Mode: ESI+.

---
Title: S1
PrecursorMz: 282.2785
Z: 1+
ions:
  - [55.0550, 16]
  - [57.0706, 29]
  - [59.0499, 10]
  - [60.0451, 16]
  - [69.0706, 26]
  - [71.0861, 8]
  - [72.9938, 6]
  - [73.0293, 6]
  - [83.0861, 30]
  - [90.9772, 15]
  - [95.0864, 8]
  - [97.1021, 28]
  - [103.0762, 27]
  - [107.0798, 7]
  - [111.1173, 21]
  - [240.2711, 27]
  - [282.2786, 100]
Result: The ion is C18H36NO+. It comes off at 426 s.
Candidates, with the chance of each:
N-[(E)-hexadec-2-enyl]acetamide, CCCCCCCCCCCCCC=CCNC(C)=O as [M+H]+ (44%)
N-[(2S,3R)-3-hydroxyhexadecan-2-yl]acetamide, CCCCCCCCCCCCCC(O)C(C)NC(C)=O as [M+H-H2O]+ (8%)
none of these (48%)

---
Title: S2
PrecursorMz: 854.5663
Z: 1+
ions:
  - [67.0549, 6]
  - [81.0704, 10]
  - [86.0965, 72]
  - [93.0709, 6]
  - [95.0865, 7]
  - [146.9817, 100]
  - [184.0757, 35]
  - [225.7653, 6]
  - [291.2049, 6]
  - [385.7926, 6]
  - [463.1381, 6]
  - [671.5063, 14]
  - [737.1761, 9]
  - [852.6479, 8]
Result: Lipid PC 40:7 (C48H82NO8P, [M+Na]+); chains and positions are not fixed. This ion alone may not settle the call. It comes off at 432 s.

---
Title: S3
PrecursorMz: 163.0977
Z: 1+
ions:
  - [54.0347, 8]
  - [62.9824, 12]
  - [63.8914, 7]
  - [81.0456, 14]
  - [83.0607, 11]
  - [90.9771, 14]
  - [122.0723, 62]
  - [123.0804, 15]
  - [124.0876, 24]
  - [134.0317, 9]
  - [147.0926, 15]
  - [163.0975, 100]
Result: The ion is C8H11N4+. It comes off at 446 s.

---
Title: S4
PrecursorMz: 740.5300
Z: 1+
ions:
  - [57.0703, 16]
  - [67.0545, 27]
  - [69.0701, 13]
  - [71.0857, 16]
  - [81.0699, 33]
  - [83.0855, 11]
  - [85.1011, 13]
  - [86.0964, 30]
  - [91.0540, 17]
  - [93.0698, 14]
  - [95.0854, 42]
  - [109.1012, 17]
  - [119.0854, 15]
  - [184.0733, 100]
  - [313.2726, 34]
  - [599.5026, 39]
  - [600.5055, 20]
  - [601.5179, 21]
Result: Likely formula C41H74NO8P ([M+H]+, ion C41H75NO8P+). Likely class: Glycerophospholipids. It comes off at 462 s.

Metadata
Species: Homo sapiens
Acquired on: Q Exactive
Preparation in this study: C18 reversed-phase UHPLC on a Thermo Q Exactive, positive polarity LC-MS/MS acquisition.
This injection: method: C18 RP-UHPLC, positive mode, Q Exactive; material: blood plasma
Dataset: ONR HumanStudy
